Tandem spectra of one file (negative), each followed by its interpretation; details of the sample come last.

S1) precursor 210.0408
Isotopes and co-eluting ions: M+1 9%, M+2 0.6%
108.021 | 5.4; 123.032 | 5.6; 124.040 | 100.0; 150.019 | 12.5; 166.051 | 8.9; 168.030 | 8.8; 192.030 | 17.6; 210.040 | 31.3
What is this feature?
Composition C9H8NO5-; not identified further. Likely class: Benzene and substituted derivatives. Estimated probability 1.00. Elutes at 7.2 min. Collision energy 35.

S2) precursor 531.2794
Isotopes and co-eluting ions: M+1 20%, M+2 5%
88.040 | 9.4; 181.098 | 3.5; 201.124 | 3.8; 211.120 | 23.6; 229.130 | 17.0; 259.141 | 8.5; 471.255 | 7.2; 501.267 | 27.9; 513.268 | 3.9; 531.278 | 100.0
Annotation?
Composition C22H39N6O9-; not identified further. Estimated probability 0.99. Elutes at 6.9 min. Collision energy 35.

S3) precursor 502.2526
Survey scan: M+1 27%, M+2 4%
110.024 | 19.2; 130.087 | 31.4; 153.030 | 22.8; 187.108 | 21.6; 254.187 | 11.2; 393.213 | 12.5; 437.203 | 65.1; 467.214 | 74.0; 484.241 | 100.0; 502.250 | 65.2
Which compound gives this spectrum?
Fragment formulas: 484.241 C21H34N5O8-, 467.214 C21H31N4O8-, 437.203 C20H29N4O7-, 187.108 C8H15N2O3-, 153.030 C6H5N2O3-, 130.087 C6H12NO2-. C21H36N5O9-; most likely C21H37N5O9 as [M-H]-. No structure assigned. Likely class: Polypeptides. Estimated probability 0.99. Elutes at 8.1 min. Collision energy 35.

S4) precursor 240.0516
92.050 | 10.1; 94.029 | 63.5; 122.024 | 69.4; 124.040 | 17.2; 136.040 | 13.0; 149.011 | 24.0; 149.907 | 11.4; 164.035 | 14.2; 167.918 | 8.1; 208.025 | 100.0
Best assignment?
Composition C10H10NO6-; not identified further. Estimated probability 0.99. Elutes at 7.3 min. Collision energy 35.

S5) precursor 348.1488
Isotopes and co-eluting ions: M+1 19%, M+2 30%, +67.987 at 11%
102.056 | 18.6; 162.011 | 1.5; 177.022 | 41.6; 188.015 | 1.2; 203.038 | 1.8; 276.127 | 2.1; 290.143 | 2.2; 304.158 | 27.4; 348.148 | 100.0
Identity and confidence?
C18H23ClN3O2-; most likely C18H24ClN3O2 as [M-H]-. No structure assigned. Likely class: Quinolines and derivatives. Estimated probability 0.96. Elutes at 6.3 min. Collision energy 35.
Ranked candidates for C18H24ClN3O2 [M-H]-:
CCN(CCCC(C)Nc1ccnc2cc(Cl)ccc12)CC(=O)O (in silico), p=0.18
something else, p=0.82

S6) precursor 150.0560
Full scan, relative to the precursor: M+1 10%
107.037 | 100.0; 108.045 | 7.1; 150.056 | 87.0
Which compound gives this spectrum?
C8H8NO2-; most likely C8H9NO2 as [M-H]-. No structure assigned. Estimated probability 0.98. Elutes at 7.5 min. Collision energy 35.
Ranked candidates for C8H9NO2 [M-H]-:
Acetaminophen, CC(=O)Nc1ccc(O)cc1, p=0.45
2-Acetamidophenol, CC(=O)Nc1ccccc1O, p=0.30
something else, p=0.25

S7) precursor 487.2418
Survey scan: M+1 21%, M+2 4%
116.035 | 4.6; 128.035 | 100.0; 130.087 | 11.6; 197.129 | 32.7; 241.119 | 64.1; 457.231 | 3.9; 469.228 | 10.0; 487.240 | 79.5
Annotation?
C21H35N4O9-; most likely C21H36N4O9 as [M-H]-. No structure assigned. Likely class: Carboxylic acids and derivatives. Estimated probability 0.95. Elutes at 8.3 min. Collision energy 35.

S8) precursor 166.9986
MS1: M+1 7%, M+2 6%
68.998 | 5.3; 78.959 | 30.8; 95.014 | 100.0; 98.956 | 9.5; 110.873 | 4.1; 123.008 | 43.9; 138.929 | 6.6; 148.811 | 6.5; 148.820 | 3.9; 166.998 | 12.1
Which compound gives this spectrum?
C7H3O5-; most likely C7H4O5 as [M-H]-. No structure assigned. Estimated probability 0.96. Elutes at 7.0 min. Collision energy 35.
Ranked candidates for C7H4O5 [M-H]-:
6-hydroxy-3,4-dioxocyclohexa-1,5-diene-1-carboxylic acid, O=C(O)C1=CC(=O)C(=O)C=C1O, p=0.37
6-formyl-4-oxopyran-2-carboxylic acid, O=Cc1cc(=O)cc(C(=O)O)o1, p=0.10
2-oxo-3-(5-oxofuran-2-ylidene)propanoic acid, O=C1C=CC(=CC(=O)C(=O)O)O1, p=0.07
3-(2,5-dioxofuran-3-yl)prop-2-enoic acid, O=C(O)C=CC1=CC(=O)OC1=O, p=0.04
something else, p=0.42

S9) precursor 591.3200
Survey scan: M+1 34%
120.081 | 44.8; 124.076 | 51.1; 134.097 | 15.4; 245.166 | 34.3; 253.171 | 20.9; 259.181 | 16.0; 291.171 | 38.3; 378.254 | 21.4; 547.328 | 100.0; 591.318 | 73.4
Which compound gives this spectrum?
C33H43N4O6-; most likely C33H44N4O6 as [M-H]-. No structure assigned. Likely class: Tetrapyrroles and derivatives. Estimated probability 0.98. Elutes at 8.4 min. Collision energy 35.
Ranked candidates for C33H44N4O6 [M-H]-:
Urobilinogen, CCC1=C(C)C(Cc2[nH]c(Cc3[nH]c(CC4NC(=O)C(C)=C4CC)c(C)c3CCC(=O)O)c(CCC(=O)O)c2C)NC1=O, p=0.30
something else, p=0.70

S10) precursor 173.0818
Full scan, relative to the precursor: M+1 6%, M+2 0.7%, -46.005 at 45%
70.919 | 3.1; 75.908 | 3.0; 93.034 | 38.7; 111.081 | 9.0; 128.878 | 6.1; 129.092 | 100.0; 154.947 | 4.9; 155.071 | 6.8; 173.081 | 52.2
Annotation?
Fragments: 155.071 C8H11O3-, 129.092 C7H13O2-, 111.081 C7H11O-, 93.034 C6H5O-. Composition C8H13O4-; not identified further. Estimated probability 1.00. Elutes at 8.3 min. Collision energy 35.

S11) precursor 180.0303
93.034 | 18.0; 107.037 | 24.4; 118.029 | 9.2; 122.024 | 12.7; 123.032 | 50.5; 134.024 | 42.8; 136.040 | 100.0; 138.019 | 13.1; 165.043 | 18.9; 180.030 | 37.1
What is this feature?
Fragment formulas: 136.040 C7H6NO2-, 134.024 C7H4NO2-, 93.034 C6H5O-. Composition C8H6NO4-; not identified further. Estimated probability 1.00. Elutes at 7.4 min. Collision energy 35.

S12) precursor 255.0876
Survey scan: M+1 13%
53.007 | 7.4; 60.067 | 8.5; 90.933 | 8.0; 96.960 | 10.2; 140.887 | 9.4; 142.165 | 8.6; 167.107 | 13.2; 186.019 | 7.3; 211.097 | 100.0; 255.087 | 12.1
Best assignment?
Fragment formulas: 211.097 C11H15O4-, 167.107 C10H15O2-. Composition C12H15O6-; not identified further. Estimated probability 0.94. Elutes at 8.2 min. Collision energy 35.
Ranked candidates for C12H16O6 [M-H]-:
Threo-Telfairic acid, CCC(=CC=CC(C(=O)O)C(C)C(=O)O)C(=O)O, p=0.13
CCC(O)c1oc(CCC(=O)O)c(C(=O)O)c1C, p=0.04
1,4-diethyl-2,5-dioxocyclohexane-1,4-dicarboxylic acid, CCC1(C(=O)O)CC(=O)C(CC)(C(=O)O)CC1=O, p=0.04
something else, p=0.79

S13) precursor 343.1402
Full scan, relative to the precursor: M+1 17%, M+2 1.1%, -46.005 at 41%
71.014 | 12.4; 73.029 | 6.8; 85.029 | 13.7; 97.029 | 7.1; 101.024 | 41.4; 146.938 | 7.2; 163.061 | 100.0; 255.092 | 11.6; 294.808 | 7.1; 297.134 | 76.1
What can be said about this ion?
Main product ions: 297.134 C15H21O6-, 163.061 C6H11O5-, 101.024 C4H5O3-, 85.029 C4H5O2-. Composition C16H23O8-; not identified further. Estimated probability 1.00. Elutes at 8.3 min. Collision energy 35.

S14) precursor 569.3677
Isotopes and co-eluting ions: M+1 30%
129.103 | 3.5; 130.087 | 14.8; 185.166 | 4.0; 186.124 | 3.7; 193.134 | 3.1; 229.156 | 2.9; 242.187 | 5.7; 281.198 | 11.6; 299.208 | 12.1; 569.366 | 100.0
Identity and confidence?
C27H49N6O7-; most likely C27H50N6O7 as [M-H]-. No structure assigned. Estimated probability 0.99. Elutes at 8.3 min. Collision energy 35.

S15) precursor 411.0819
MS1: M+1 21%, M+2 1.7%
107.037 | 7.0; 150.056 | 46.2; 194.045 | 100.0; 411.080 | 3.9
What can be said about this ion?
Composition C18H16N2NaO8-; not identified further. Another ion of the same compound would help confirm this. Estimated probability 0.96. Elutes at 7.4 min. Collision energy 35.

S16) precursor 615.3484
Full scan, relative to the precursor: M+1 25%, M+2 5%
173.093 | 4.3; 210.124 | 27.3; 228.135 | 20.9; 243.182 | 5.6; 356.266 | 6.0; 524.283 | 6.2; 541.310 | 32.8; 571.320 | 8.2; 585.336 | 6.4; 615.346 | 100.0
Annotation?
Composition C26H47N8O9-; not identified further. Likely class: Carboxylic acids and derivatives. Estimated probability 0.98. Elutes at 7.2 min. Collision energy 35.

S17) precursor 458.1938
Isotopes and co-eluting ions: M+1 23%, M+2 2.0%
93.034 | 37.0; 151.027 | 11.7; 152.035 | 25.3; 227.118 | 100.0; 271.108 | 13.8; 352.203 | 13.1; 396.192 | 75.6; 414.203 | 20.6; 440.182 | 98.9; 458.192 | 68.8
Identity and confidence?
Level 4: C23H29N3O7 | [M-H]-. Elutes at 8.0 min. Collision energy 35.

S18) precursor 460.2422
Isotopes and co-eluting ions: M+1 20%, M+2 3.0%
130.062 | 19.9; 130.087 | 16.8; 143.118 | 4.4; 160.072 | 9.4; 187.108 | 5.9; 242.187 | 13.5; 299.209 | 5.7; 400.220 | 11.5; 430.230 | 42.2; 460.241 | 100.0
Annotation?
Main product ions: 430.230 C18H32N5O7-, 130.087 C6H12NO2-, 130.062 C4H8N3O2-. Composition C19H34N5O8-; not identified further. Likely class: Polypeptides. Estimated probability 0.99. Elutes at 7.3 min. Collision energy 35.

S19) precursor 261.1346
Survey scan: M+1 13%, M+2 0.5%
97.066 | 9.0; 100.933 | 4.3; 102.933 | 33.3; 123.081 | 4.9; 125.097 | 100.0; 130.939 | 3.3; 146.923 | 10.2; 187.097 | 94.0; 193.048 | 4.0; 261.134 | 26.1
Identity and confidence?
Composition C12H21O6-; not identified further. Likely class: Hydroxy acids and derivatives. Estimated probability 1.00. Elutes at 8.3 min. Collision energy 35.

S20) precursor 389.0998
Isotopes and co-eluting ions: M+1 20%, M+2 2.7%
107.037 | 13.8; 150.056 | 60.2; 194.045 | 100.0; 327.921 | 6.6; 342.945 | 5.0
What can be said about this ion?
Composition C18H17N2O8-; not identified further. Likely class: Benzene and substituted derivatives. Estimated probability 1.00. Elutes at 7.5 min. Collision energy 35.

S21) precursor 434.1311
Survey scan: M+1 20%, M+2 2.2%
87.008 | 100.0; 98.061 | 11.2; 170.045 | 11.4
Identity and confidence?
Ion formula probably C17H24NO12-. Estimated probability 0.72. Elutes at 7.1 min. Collision energy 35.
Ranked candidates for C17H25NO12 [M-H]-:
CC(=O)NC1C(O)CC(O)(C(=O)O)OC1C(OC(C)=O)C(COC(C)=O)OC(C)=O, p=0.33
something else, p=0.67

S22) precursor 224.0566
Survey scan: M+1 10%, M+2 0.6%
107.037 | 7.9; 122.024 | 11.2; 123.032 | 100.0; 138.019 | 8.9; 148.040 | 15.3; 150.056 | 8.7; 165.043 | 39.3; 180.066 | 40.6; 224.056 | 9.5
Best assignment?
Main product ions: 180.066 C9H10NO3-, 148.040 C8H6NO2-. Composition C10H10NO5-; not identified further. Likely class: Benzene and substituted derivatives. Estimated probability 1.00. Elutes at 7.3 min. Collision energy 35.

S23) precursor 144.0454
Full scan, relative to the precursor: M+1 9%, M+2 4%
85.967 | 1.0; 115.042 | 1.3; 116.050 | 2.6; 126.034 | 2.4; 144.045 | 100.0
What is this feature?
C9H6NO-; most likely C9H7NO as [M-H]-. No structure assigned. Estimated probability 0.99. Elutes at 7.4 min. Collision energy 35.
Ranked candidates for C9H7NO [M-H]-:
Indole-3-carboxaldehyde, O=Cc1c[nH]c2ccccc12, p=0.28
Indole-7-carboxaldehyde, O=Cc1cccc2cc[nH]c12, p=0.05
8-hydroxyquinoline, Oc1cccc2cccnc12, p=0.05
Indole-4-carboxaldehyde, O=Cc1cccc2[nH]ccc12, p=0.05
Isoquinoline N-oxide, [O-][n+]1ccc2ccccc2c1, p=0.03
something else, p=0.54

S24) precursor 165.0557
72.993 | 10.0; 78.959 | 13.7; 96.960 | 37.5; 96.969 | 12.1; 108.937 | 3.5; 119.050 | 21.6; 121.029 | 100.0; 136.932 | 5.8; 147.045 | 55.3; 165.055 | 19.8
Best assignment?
Composition C9H9O3-; not identified further. Likely class: Phenylpropanoic acids. Estimated probability 1.00. Elutes at 7.8 min. Collision energy 35.

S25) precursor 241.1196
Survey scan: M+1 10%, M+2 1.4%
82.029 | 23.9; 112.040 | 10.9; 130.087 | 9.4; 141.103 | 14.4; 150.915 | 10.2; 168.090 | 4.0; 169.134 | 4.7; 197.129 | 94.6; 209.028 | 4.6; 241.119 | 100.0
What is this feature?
Main product ions: 197.129 C10H17N2O2-, 169.134 C9H17N2O-, 141.103 C7H13N2O-, 130.087 C6H12NO2-, 112.040 C5H6NO2-, 82.029 C4H4NO-. Composition C11H17N2O4-; not identified further. Likely class: Carboxylic acids and derivatives. Estimated probability 1.00. Elutes at 7.3 min. Collision energy 35.

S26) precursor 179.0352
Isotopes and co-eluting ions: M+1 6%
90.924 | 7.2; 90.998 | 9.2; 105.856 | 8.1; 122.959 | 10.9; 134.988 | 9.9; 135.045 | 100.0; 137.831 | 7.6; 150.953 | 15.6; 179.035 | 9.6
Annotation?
C9H7O4-; most likely C9H8O4 as [M-H]-. No structure assigned. Estimated probability 0.95. Elutes at 7.9 min. Collision energy 35.

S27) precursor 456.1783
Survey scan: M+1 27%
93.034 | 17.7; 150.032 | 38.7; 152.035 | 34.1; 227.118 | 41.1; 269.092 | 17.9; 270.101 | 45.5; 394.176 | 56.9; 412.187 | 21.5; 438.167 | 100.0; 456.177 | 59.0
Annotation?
Ion formula probably C23H26N3O7-. Estimated probability 0.86. Elutes at 8.0 min. Collision energy 35.
Ranked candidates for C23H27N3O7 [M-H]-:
Tyr-Glu-Phe, NC(Cc1ccc(O)cc1)C(=O)NC(CCC(=O)O)C(=O)NC(Cc1ccccc1)C(=O)O, p=0.05
Glu-Phe-Tyr, NC(CCC(=O)O)C(=O)NC(Cc1ccccc1)C(=O)NC(Cc1ccc(O)cc1)C(=O)O, p=0.03
Glu-Tyr-Phe, NC(CCC(=O)O)C(=O)NC(Cc1ccc(O)cc1)C(=O)NC(Cc1ccccc1)C(=O)O, p=0.03
something else, p=0.89

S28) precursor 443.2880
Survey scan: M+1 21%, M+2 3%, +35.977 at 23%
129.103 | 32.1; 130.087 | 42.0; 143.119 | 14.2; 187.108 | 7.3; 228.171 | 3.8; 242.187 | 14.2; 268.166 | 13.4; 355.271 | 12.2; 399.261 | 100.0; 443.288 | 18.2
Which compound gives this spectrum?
C21H39N4O6-; most likely C21H40N4O6 as [M-H]-. No structure assigned. Estimated probability 0.99. Elutes at 8.0 min. Collision energy 35.

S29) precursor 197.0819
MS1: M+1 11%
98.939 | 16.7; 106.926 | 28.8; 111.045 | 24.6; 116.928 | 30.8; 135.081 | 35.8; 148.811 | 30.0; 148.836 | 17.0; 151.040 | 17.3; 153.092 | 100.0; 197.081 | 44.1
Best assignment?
Composition C10H13O4-; not identified further. Estimated probability 0.99. Elutes at 8.2 min. Collision energy 35.

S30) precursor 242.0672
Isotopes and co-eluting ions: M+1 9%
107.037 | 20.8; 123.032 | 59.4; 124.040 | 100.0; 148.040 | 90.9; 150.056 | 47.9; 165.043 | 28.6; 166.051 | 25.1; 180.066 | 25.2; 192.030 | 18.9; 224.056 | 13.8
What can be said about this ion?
Main product ions: 150.056 C8H8NO2-, 148.040 C8H6NO2-, 124.040 C6H6NO2-. C10H12NO6-; most likely C10H13NO6 as [M-H]-. No structure assigned. Estimated probability 0.71. Elutes at 7.0 min. Collision energy 35.

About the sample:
Species: Homo sapiens
Mass spectrometer: Thermo Fusion Tribrid Orbitrap
Preparation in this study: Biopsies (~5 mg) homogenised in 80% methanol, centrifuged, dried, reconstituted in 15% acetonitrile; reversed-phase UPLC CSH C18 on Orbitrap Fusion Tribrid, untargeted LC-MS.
Run details: treatment: after FMT-AID; clinical group: ulcerative colitis; material: colon biopsy; chromatography: Reversed phase; ACQUITY UPLC CSH C18 (100 x 1 mm, 1.7 um); sample source: Biopsy
Title: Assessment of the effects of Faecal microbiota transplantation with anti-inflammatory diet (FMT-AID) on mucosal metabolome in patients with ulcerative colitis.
